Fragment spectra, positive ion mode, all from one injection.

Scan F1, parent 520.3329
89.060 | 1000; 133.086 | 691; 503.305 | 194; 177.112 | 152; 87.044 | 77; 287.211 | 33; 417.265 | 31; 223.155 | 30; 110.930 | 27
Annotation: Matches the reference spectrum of undecaethylene glycol. Formula C22H46O12, ion [M+NH4]+, structure OCCOCCOCCOCCOCCOCCOCCOCCOCCOCCOCCO. (Organic oxygen compounds / Organooxygen compounds). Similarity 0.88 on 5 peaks. RT = 2.3 min.
Peak assignments: 87.044 C4H7O2+ | 89.060 C4H9O2+ from *CCOCCO | 133.086 C6H13O3+ from *CCOCCOCCO | 177.112 C8H17O4+ from *CCOCCOCCOCCO | 503.305 C22H47O12+ (NH3 lost)

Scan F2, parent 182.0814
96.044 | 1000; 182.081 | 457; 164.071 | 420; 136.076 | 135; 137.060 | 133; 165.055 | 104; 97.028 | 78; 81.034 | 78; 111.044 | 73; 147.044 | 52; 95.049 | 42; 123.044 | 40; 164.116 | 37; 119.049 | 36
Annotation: Ion formula C9H12NO3+; adduct and structure open. RT = 2.2 min.
Peak assignments: 81.034 C5H5O+ | 95.049 C6H7O+ (C3H5NO2 lost) | 96.044 C5H6NO+ (C4H6O2 lost) | 97.028 C5H5O2+ (C4H7NO lost) | 111.044 C6H7O2+ (C3H5NO lost) | 123.044 C7H7O2+ (C2H5NO lost) | 136.076 C8H10NO+ (CH2O2 lost) | 137.060 C8H9O2+ (CH3NO lost) | 147.044 C9H7O2+ (H2O + NH3 lost) | 164.071 C9H10NO2+ (H2O lost) | 165.055 C9H9O3+ (NH3 lost) | 182.081 precursor

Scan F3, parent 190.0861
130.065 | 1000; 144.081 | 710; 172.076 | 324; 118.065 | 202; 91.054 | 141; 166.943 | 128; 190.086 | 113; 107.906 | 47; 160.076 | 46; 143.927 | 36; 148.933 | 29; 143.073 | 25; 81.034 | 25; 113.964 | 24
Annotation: Likely formula C11H11NO2 ([M+H]+, ion C11H12NO2+). RT = 2.3 min.
Peak assignments: 91.054 C7H7+ (C4H5NO2 lost) | 118.065 C8H8N+ (C3H4O2 lost) | 130.065 C9H8N+ (C2H4O2 lost) | 144.081 C10H10N+ (CH2O2 lost) | 160.076 C10H10NO+ (CH2O lost) | 172.076 C11H10NO+ (H2O lost) | 190.086 precursor
Possible structures for C11H11NO2 [M+H]+ (probability): 25% 2-hydroxy-3-(1H-indol-3-yl)propanal, O=CC(O)Cc1c[nH]c2ccccc12 | 5% 2-hydroxy-3-(1H-indol-2-yl)propanal, O=CC(O)Cc1cc2ccccc2[nH]1 | 70% none of these

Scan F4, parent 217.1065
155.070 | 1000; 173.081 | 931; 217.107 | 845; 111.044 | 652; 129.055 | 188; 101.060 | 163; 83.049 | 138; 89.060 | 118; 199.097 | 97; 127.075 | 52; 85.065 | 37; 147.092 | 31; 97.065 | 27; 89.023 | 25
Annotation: Ion formula C10H17O5+; adduct and structure open. RT = 2.3 min.
Peak assignments: 83.049 C5H7O+ | 89.060 C4H9O2+ | 101.060 C5H9O2+ | 111.044 C6H7O2+ | 127.075 C7H11O2+ (C3H6O3 lost) | 129.055 C6H9O3+ (C4H8O2 lost) | 155.070 C8H11O3+ (C2H6O2 lost) | 173.081 C8H13O4+ (C2H4O lost) | 199.097 C10H15O4+ (H2O lost) | 217.107 precursor

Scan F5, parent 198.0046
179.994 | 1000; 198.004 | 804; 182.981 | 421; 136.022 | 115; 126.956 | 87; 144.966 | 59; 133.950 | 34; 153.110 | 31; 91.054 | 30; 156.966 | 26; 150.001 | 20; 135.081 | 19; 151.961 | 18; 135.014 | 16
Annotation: Likely formula C8H7NOS2 ([M+H]+, ion C8H8NOS2+). RT = 2.2 min.
Peak assignments: 136.022 C7H6NS+ (CH2OS lost) | 179.994 C8H6NS2+ (H2O lost) | 182.981 C7H5NOS2+• | 198.004 precursor
Possible structures for C8H7NOS2 [M+H]+ (probability): 20% 2-methylsulfinyl-1,3-benzothiazole, CS(=O)c1nc2ccccc2s1 (in silico) | 80% none of these

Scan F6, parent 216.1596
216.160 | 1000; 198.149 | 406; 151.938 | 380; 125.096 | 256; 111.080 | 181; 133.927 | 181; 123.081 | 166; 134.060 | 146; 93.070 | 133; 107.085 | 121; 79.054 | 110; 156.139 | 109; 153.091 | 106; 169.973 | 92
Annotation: Ion formula C11H22NO3+; adduct and structure open. RT = 2.2 min.
Peak assignments: 79.054 C6H7+ | 93.070 C7H9+ | 107.085 C8H11+ | 111.080 C7H11O+ | 125.096 C8H13O+ (C3H9NO2 lost) | 153.091 C9H13O2+ (C2H9NO lost) | 156.139 C9H18NO+ (C2H4O2 lost) | 198.149 C11H20NO2+ (H2O lost) | 216.160 precursor

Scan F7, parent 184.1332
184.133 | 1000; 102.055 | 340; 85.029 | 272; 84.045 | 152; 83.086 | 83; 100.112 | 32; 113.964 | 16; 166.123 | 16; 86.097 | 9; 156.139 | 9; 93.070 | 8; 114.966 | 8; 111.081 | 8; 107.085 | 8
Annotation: Ion formula C10H18NO2+; adduct and structure open. RT = 2.3 min.
Peak assignments: 83.086 C6H11+ | 84.045 C4H6NO+ | 85.029 C4H5O2+ (C6H13N lost) | 100.112 C6H14N+ (C4H4O2 lost) | 102.055 C4H8NO2+ (C6H10 lost) | 166.123 C10H16NO+ (H2O lost) | 184.133 precursor

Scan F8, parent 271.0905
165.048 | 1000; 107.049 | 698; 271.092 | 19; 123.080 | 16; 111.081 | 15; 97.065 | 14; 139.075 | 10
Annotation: Likely formula C15H14N2OS ([M+H]+, ion C15H15N2OS+). RT = 2.3 min.
Peak assignments: 107.049 C7H7O+ | 165.048 C8H9N2S+ | 271.092 precursor

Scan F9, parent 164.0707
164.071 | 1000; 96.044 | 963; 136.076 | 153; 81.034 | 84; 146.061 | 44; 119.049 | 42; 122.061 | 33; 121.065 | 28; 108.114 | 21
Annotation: Ion formula C9H10NO2+; adduct and structure open. RT = 2.2 min.
Peak assignments: 81.034 C5H5O+ (C4H5NO lost) | 96.044 C5H6NO+ (C4H4O lost) | 119.049 C8H7O+ (CH3NO lost) | 136.076 C8H10NO+ (CO lost) | 146.061 C9H8NO+ (H2O lost) | 164.071 precursor

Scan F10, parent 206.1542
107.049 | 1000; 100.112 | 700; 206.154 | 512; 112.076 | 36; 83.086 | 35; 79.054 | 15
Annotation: Likely formula C13H19NO ([M+H]+, ion C13H20NO+). Class: Phenols. RT = 2.3 min.
Peak assignments: 100.112 C6H14N+ | 107.049 C7H7O+ (C6H13N lost) | 206.154 precursor
Possible structures for C13H19NO [M+H]+ (probability): 46% 2-[(cyclohexylamino)methyl]phenol, Oc1ccccc1CNC1CCCCC1 | 54% none of these

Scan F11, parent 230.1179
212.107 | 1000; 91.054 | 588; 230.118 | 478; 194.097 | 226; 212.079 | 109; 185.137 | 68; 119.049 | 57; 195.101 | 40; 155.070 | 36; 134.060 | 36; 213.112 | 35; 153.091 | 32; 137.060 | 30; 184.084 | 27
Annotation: Likely formula C14H15NO2 ([M+H]+, ion C14H16NO2+). RT = 2.3 min.
Peak assignments: 91.054 C7H7+ | 119.049 C8H7O+ | 194.097 C14H12N+ (2 H2O lost) | 212.107 C14H14NO+ (H2O lost) | 230.118 precursor

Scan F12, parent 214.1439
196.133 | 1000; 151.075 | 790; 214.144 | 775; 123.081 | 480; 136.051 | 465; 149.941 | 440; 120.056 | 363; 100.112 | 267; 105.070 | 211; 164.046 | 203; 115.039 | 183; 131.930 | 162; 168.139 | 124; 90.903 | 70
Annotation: Ion formula C11H20NO3+; adduct and structure open. RT = 2.2 min.
Peak assignments: 100.112 C6H14N+ | 105.070 C8H9+ | 115.039 C5H7O3+ (C6H13N lost) | 151.075 C9H11O2+ (C2H9NO lost) | 168.139 C10H18NO+ (CH2O2 lost) | 196.133 C11H18NO2+ (H2O lost) | 214.144 precursor

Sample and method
Organism or sample type: Marinobacter
MS platform: Q Exactive
Preparation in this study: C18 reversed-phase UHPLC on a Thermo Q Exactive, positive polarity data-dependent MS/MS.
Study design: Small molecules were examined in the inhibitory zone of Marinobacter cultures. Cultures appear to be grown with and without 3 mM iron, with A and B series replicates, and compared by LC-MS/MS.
Sample metadata: treatment: iron 3 mM
Project: Bacterial inhibitory zone exp 20190118
MassIVE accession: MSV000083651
